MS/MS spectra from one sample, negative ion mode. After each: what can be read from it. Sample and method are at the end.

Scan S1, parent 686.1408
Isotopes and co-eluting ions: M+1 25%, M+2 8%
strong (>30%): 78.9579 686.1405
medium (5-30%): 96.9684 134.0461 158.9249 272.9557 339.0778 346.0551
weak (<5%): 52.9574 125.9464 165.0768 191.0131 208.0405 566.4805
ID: 3'-Dephosphocoenzyme A, CC(C)(COP(=O)(O)OP(=O)(O)OCC1OC(n2cnc3c(N)ncnc32)C(O)C1O)C(O)C(=O)NCCC(=O)NCCS; C21H35N7O13P2S, [M-H]-. No standard was run. Class: Purine nucleotides. Confidence 0.96. RT = 3.0 min Energy setting: 40.
Chance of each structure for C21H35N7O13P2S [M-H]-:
  3'-Dephosphocoenzyme A, CC(C)(COP(=O)(O)OP(=O)(O)OCC1OC(n2cnc3c(N)ncnc32)C(O)C1O)C(O)C(=O)NCCC(=O)NCCS (0.96)
  none of these (0.04)
Peak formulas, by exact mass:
  686.1405: C21H34N7O13P2S- precursor
  134.0461: C5H4N5- deprotonated adenine
  96.9684: H2O4P- dihydrogen phosphate
  78.9579: O3P- metaphosphate

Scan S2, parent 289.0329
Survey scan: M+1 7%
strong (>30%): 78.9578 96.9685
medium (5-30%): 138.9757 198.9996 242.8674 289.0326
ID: C7H14O10P-; most likely C7H15O10P as [M-H]-. No structure assigned. Class: Organooxygen compounds. Confidence 0.99. RT = 2.0 min Energy setting: 40.
Chance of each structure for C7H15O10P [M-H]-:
  Sedoheptulose 7-phosphate, O=C(CO)C(O)C(O)C(O)C(O)COP(=O)(O)O (0.53)
  O=P(O)(O)OCC1OC(O)(CO)C(O)C(O)C1O (0.05)
  none of these (0.42)
Peak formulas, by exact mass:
  289.0326: C7H14O10P- precursor
  198.9996: C4H8O7P-
  96.9685: H2O4P-
  78.9578: O3P-

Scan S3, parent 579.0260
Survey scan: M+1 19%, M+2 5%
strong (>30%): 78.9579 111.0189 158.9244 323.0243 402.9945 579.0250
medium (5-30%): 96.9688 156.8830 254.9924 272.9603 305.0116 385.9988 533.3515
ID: The ion is C15H21N2O18P2-. Class: Pyrimidine nucleotides. Confidence 0.99. RT = 2.0 min Energy setting: 40.
Peak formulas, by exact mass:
  579.0250: C15H21N2O18P2- precursor
  385.9988: C13H8NO13-
  323.0243: C10H11O12-
  305.0116: C14H11O4P2-
  111.0189: C4H3N2O2-
  96.9688: H2O4P-
  78.9579: O3P-

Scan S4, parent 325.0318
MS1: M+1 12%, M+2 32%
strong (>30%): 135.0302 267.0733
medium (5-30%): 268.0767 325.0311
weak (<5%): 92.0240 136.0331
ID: The ion is C10H11ClN4NaO5-. This ion alone may not settle the call. Confidence 0.98. RT = 1.4 min Energy setting: 40.
Peak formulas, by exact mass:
  325.0311: C10H11ClN4NaO5- precursor
  135.0302: C5H3N4O-

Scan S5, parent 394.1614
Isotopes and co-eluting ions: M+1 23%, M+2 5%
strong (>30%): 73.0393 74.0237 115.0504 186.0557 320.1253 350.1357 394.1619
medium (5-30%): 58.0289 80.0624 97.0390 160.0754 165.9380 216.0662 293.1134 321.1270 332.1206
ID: The ion is C18H24N3O7-. Class: Polypeptides. Confidence 1.00. RT = 4.0 min Energy setting: 40.
Peak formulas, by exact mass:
  394.1619: C18H24N3O7- precursor
  320.1253: C17H20O6-•
  293.1134: C14H17N2O5-
  216.0662: C12H10NO3-
  186.0557: C11H8NO2-
  160.0754: C10H10NO-
  115.0504: C4H7N2O2-
  74.0237: C2H4NO2-
  58.0289: C2H4NO-

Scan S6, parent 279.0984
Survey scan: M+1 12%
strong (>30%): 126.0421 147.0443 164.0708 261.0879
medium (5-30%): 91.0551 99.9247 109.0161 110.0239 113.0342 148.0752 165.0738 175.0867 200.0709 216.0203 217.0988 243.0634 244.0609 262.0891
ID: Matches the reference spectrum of Asp-Phe. Formula C13H16N2O5, ion [M-H]-, structure NC(CC(=O)O)C(=O)NC(Cc1ccccc1)C(=O)O. Stereochemistry is not determined. (Organic acids and derivatives > Carboxylic acids and derivatives). RT = 3.3 min Energy setting: 40.
Peak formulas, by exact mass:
  244.0609: C13H10NO4-
  200.0709: C12H10NO2-
  175.0867: C10H11N2O-
  164.0708: C9H10NO2- (piece *NC(Cc1ccccc1)C(=O)O)
  148.0752: C9H10NO-
  147.0443: C9H7O2- (piece *C(Cc1ccccc1)C(=O)O)
  126.0421: C5H6N2O2-•
  113.0342: C4H5N2O2-
  109.0161: C5H3NO2-•
  91.0551: C7H7- (piece *Cc1ccccc1)

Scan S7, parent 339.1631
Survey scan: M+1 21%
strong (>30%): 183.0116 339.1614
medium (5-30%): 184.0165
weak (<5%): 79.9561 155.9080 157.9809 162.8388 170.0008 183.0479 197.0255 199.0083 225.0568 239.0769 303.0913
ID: C18H27O4S-; most likely C18H28O4S as [M-H]-. No structure assigned. Class: Benzene and substituted derivatives. Confidence 0.92. RT = 6.0 min Energy setting: 40.
Peak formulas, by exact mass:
  339.1614: C18H27O4S- precursor
  183.0116: C8H7O3S-

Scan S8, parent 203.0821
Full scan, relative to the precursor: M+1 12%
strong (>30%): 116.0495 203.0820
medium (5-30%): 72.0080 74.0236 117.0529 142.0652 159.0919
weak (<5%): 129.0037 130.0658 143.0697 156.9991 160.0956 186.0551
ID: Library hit: Tryptophan; C11H12N2O2; [M-H]-; NC(Cc1c[nH]c2ccccc12)C(=O)O. Class: Indoles and derivatives. RT = 3.2 min Energy setting: 40.
Peak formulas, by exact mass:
  203.0820: C11H11N2O2- precursor
  186.0551: C11H8NO2-
  159.0919: C10H11N2-
  142.0652: C10H8N-
  130.0658: C9H8N- (piece *Cc1c[nH]c2ccccc12)
  116.0495: C8H6N- (piece *c1c[nH]c2ccccc12)
  74.0236: C2H4NO2- glycinate
  72.0080: C2H2NO2-

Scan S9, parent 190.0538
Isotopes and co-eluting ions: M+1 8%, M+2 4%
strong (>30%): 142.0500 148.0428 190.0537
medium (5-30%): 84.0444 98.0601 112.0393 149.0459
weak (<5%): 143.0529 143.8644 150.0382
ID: [M-H]-, C7H13NO3S, CSCCC(N=C(C)O)C(=O)O, N-acetyl-dl-methionine [level 2] Isomers are not excluded. Belongs to Organic acids and derivatives > Carboxylic acids and derivatives. RT = 3.3 min Energy setting: 40.
Peak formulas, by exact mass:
  190.0537: C7H12NO3S- precursor
  148.0428: C5H10NO2S-
  142.0500: C6H8NO3-
  112.0393: C5H6NO2-
  98.0601: C5H8NO-
  84.0444: C4H6NO-

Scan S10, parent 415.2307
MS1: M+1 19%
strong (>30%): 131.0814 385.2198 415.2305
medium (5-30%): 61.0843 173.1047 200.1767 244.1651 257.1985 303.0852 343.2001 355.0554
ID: C17H31N6O6-; most likely C17H32N6O6 as [M-H]-. No structure assigned. Class: Polypeptides. Confidence 0.97. RT = 3.2 min Energy setting: 40.
Peak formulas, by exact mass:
  415.2305: C17H31N6O6- precursor
  244.1651: C11H22N3O3-
  131.0814: C5H11N2O2-

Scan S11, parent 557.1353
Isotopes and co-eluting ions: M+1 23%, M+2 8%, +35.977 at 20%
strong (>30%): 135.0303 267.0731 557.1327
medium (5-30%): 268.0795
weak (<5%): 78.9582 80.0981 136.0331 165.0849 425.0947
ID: The ion is C20H22N8NaO10-. This ion alone may not settle the call. Confidence 0.97. RT = 1.4 min Energy setting: 40.
Peak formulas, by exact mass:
  557.1327: C20H22N8NaO10- precursor
  135.0303: C5H3N4O-

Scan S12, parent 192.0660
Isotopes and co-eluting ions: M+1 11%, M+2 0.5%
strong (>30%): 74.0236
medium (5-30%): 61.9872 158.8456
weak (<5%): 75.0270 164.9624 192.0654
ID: Phenylacetylglycine, O=C(O)CNC(=O)Cc1ccccc1; C10H11NO3, [M-H]-. No standard was run. Class: Carboxylic acids and derivatives. Confidence 0.98. RT = 4.0 min Energy setting: 40.
Chance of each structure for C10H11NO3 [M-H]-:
  Phenylacetylglycine, O=C(O)CNC(=O)Cc1ccccc1 (0.98)
  none of these (0.02)
Peak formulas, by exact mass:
  192.0654: C10H10NO3- precursor
  74.0236: C2H4NO2- glycinate

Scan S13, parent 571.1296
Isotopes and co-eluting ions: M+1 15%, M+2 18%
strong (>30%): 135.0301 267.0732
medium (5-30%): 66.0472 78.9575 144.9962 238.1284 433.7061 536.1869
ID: The ion is C20H24ClN8O10-. This ion alone may not settle the call. Confidence 0.92. RT = 1.4 min Energy setting: 40.

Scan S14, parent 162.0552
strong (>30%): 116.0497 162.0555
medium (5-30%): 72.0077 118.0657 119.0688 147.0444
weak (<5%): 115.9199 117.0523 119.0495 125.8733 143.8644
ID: The ion is C9H8NO2-. May be an in-source fragment. Confidence 0.94. RT = 3.3 min Energy setting: 40.
Peak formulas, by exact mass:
  162.0555: C9H8NO2- precursor
  119.0495: C8H7O-
  118.0657: C8H8N-
  116.0497: C8H6N-
  72.0077: C2H2NO2-

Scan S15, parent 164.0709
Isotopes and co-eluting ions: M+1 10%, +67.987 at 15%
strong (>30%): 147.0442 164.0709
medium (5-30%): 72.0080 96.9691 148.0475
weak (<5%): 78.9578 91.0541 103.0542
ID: [M-H]-, C9H11NO2, NC(Cc1ccccc1)C(=O)O, Phenylalanine [level 2] No standard was run, so an isomer is possible. Compound class: Organic acids and derivatives / Carboxylic acids and derivatives. RT = 1.8 min Energy setting: 40.
Peak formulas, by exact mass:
  164.0709: C9H10NO2- precursor
  147.0442: C9H7O2-
  91.0541: C7H7- (piece *Cc1ccccc1)
  72.0080: C2H2NO2-

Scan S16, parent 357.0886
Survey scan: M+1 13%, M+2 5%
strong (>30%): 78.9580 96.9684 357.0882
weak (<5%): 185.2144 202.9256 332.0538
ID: C11H22N2O7PS-; most likely C11H23N2O7PS as [M-H]-. No structure assigned. Confidence 0.94. RT = 2.8 min Energy setting: 40.
Chance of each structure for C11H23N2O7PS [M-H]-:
  Phosphopantetheine, CC(C)(COP(=O)(O)O)C(O)C(=O)NCCC(=O)NCCS (0.50)
  CC(C)(CO)C(OP(=O)(O)O)C(=O)NCCC(=O)NCCS (0.07)
  none of these (0.43)
Peak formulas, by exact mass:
  357.0882: C11H22N2O7PS- precursor
  96.9684: H2O4P-
  78.9580: O3P-

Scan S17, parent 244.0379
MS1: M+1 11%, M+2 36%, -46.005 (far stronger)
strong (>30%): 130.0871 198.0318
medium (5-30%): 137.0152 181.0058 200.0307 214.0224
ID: The ion is C10H11ClNO4-. Class: Carboxylic acids and derivatives. Confidence 0.96. RT = 3.3 min Energy setting: 40.
Peak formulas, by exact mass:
  198.0318: C9H9ClNO2-
  181.0058: C9H6ClO2-
  137.0152: C8H6Cl-

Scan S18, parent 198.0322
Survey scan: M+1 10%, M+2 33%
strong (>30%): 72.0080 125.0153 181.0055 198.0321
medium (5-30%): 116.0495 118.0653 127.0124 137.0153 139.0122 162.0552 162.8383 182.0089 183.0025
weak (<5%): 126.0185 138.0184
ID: The ion is C9H9ClNO2-. Class: Carboxylic acids and derivatives. Confidence 1.00. RT = 3.3 min Energy setting: 40.
Peak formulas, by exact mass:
  198.0321: C9H9ClNO2- precursor
  181.0055: C9H6ClO2-
  162.0552: C9H8NO2-
  137.0153: C8H6Cl-
  125.0153: C7H6Cl-
  118.0653: C8H8N-
  116.0495: C8H6N-
  72.0080: C2H2NO2-

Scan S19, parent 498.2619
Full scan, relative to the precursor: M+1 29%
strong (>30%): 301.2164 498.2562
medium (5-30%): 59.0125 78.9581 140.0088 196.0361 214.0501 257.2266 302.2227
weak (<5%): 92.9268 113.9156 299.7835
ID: Fragments are those of a lysophosphatidylethanolamine. Mass fits LPE 20:5, C25H42NO7P, as [M-H]-. RT = 6.2 min Energy setting: 40.
Peak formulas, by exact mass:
  498.2562: C25H41NO7P- precursor
  301.2164: C20H29O2-
  257.2266: C19H29-
  214.0501: C12H8NO3-
  196.0361: C5H11NO5P-
  78.9581: O3P-

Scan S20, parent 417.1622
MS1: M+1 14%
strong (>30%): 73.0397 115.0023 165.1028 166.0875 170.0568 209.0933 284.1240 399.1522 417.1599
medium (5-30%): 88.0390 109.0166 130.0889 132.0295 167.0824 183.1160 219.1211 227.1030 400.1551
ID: C16H25N4O9-; most likely C16H26N4O9 as [M-H]-. No structure assigned. Class: Polypeptides. Confidence 0.95. RT = 2.4 min Energy setting: 40.
Peak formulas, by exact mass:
  417.1599: C16H25N4O9- precursor
  284.1240: C12H18N3O5-
  227.1030: C10H15N2O4-
  183.1160: C14H15-
  170.0568: C6H8N3O3-
  167.0824: C8H11N2O2-
  165.1028: C9H13N2O-
  132.0295: C4H6NO4-
  115.0023: C4H3O4-
  109.0166: C5H3NO2-•
  88.0390: C3H6NO2-
  73.0397: C2H5N2O-

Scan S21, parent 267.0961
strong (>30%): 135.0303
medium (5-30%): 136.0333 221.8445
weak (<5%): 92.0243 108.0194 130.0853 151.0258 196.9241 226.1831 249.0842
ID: The ion is C10H16N2NaO5-. Class: Carboxylic acids and derivatives. This ion alone may not settle the call. Confidence 0.97. RT = 2.8 min Energy setting: 40.

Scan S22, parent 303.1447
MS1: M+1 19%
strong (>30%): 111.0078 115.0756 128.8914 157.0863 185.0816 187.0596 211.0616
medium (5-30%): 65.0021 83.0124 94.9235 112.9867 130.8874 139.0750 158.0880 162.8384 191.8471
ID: C14H23O7-; most likely C14H24O7 as [M-H]-. No structure assigned. Class: Carboxylic acids and derivatives. Confidence 1.00. RT = 6.0 min Energy setting: 40.
Chance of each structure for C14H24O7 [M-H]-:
  1,3-Dibutyl citrate, CCCCOC(=O)CC(O)(CC(=O)OCCCC)C(=O)O (0.38)
  CC(C)COC(=O)CC(O)(CC(=O)OCC(C)C)C(=O)O (0.16)
  5-butoxy-3-butoxycarbonyl-3-hydroxy-5-oxopentanoic acid, CCCCOC(=O)CC(O)(CC(=O)O)C(=O)OCCCC (0.08)
  CC(C)(C)OC(=O)CC(O)(CC(=O)OC(C)(C)C)C(=O)O (0.04)
  CCC(C)OC(=O)CC(O)(CC(=O)OC(C)CC)C(=O)O (0.04)
  none of these (0.30)
Peak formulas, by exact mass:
  187.0596: C8H11O5-
  185.0816: C9H13O4-
  157.0863: C8H13O3-
  139.0750: C8H11O2-
  115.0756: C6H11O2-
  112.9867: C4HO4-
  111.0078: C5H3O3-
  83.0124: C4H3O2-
  65.0021: C4HO-

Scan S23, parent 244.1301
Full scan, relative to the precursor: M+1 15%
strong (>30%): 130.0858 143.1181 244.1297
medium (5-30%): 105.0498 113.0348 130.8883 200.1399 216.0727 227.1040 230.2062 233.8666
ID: C10H18N3O4-; most likely C10H19N3O4 as [M-H]-. No structure assigned. Class: Carboxylic acids and derivatives. Confidence 0.99. RT = 3.0 min Energy setting: 40.
Chance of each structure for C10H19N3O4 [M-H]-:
  Gly-Gly-Leu, CC(C)CC(NC(=O)CNC(=O)CN)C(=O)O (0.10)
  Gly-Gly-Ile, CCC(C)C(NC(=O)CNC(=O)CN)C(=O)O (0.04)
  none of these (0.86)
Peak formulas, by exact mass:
  244.1297: C10H18N3O4- precursor
  200.1399: C9H18N3O2-
  143.1181: C7H15N2O-
  130.0858: C6H12NO2-
  113.0348: C4H5N2O2-

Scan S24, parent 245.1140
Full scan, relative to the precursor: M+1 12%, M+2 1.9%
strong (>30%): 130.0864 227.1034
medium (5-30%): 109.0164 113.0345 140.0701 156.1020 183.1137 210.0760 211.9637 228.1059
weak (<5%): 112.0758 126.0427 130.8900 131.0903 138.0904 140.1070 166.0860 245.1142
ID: C10H17N2O5-; most likely C10H18N2O5 as [M-H]-. No structure assigned. Class: Carboxylic acids and derivatives. Confidence 0.99. RT = 2.8 min Energy setting: 40.
Chance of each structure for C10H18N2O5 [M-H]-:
  aspartylleucine, CC(C)CC(NC(=O)C(N)CC(=O)O)C(=O)O (0.16)
  Asp-Ile, CCC(C)C(NC(=O)C(N)CC(=O)O)C(=O)O (0.14)
  none of these (0.70)
Peak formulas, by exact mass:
  245.1142: C10H17N2O5- precursor
  210.0760: C10H12NO4-
  183.1137: C9H15N2O2-
  156.1020: C8H14NO2-
  140.1070: C8H14NO-
  140.0701: C7H10NO2-
  130.0864: C6H12NO2-
  113.0345: C4H5N2O2-

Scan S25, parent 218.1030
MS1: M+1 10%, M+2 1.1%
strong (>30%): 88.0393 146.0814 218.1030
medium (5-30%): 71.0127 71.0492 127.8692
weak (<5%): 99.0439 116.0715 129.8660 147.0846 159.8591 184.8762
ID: C9H17NO5, seen as [M-H]-. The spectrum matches pantothenic acid, CC(C)(CO)C(O)C(=O)NCCC(=O)O (MSI level 2). Class: Organic oxygen compounds / Organooxygen compounds. RT = 2.8 min Energy setting: 40.
Peak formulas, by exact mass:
  218.1030: C9H16NO5- precursor
  146.0814: C6H12NO3- (piece *NC(=O)C(O)C(C)(C)CO)
  116.0715: C5H10NO2-
  99.0439: C5H7O2-
  88.0393: C3H6NO2-
  71.0492: C4H7O- (piece *C(C)(C)CO)
  71.0127: C3H3O2-

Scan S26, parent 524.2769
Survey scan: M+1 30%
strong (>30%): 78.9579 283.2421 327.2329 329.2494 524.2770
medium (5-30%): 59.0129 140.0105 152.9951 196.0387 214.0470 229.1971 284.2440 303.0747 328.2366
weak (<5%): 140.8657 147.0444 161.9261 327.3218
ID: Fragments are those of a lysophosphatidylethanolamine. Mass fits LPE 22:6, C27H44NO7P, as [M-H]-. The chain is known only by its carbons and double bonds. RT = 6.2 min Energy setting: 40.
Peak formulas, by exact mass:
  524.2770: C27H43NO7P- precursor
  283.2421: C21H31-
  214.0470: C5H13NO6P-
  152.9951: C3H6O5P-
  140.0105: C2H7NO4P-
  78.9579: O3P-
  59.0129: C2H3O2-

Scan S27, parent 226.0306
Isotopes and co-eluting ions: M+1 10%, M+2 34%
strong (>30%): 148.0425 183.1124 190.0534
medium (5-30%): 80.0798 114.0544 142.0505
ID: N-acetyl-dl-methionine, CSCCC(NC(C)=O)C(=O)O; C7H13NO3S, [M+Cl]-. No standard was run. Class: Carboxylic acids and derivatives. Confidence 0.97. RT = 3.3 min Energy setting: 40.
Chance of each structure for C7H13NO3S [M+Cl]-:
  N-acetyl-dl-methionine, CSCCC(NC(C)=O)C(=O)O (0.97)
  none of these (0.03)
Peak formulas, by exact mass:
  190.0534: C7H12NO3S-
  148.0425: C5H10NO2S- (piece *NC(CCSC)C(=O)O)
  142.0505: C6H8NO3- (piece *CCC(NC(C)=O)C(=O)O)
  114.0544: C5H8NO2-

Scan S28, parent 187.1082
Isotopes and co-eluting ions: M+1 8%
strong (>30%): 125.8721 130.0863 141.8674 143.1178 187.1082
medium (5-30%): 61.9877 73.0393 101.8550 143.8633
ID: C8H15N2O3-; most likely C8H16N2O3 as [M-H]-. No structure assigned. Class: Carboxylic acids and derivatives. Confidence 0.98. RT = 2.7 min Energy setting: 40.
Chance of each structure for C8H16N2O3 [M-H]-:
  Gly-Leu, CC(C)CC(NC(=O)CN)C(=O)O (0.38)
  Gly-Ile, CCC(C)C(NC(=O)CN)C(=O)O (0.04)
  none of these (0.58)
Peak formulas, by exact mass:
  187.1082: C8H15N2O3- precursor
  143.1178: C7H15N2O-
  130.0863: C6H12NO2-
  73.0393: C2H5N2O-

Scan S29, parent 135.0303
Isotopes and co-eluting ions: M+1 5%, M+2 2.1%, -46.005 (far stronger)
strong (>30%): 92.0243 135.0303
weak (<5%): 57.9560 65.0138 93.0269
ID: The ion is C5H3N4O-. Class: Imidazopyrimidines. Confidence 1.00. RT = 2.5 min Energy setting: 40.
Peak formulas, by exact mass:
  135.0303: C5H3N4O- precursor
  92.0243: C4H2N3-
  65.0138: C3HN2-

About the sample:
Source: Homo sapiens
Acquired on: Thermo Q Exactive HF-X Orbitrap
Study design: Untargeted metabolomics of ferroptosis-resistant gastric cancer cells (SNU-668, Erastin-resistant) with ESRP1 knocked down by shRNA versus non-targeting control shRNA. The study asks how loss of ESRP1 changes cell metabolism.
Material: gastric cancer cells
Genotype: ESRP1 knockdown (shRNA)
Strain: SNU-668 Erastin-resistant
Method: negative ion mode
Run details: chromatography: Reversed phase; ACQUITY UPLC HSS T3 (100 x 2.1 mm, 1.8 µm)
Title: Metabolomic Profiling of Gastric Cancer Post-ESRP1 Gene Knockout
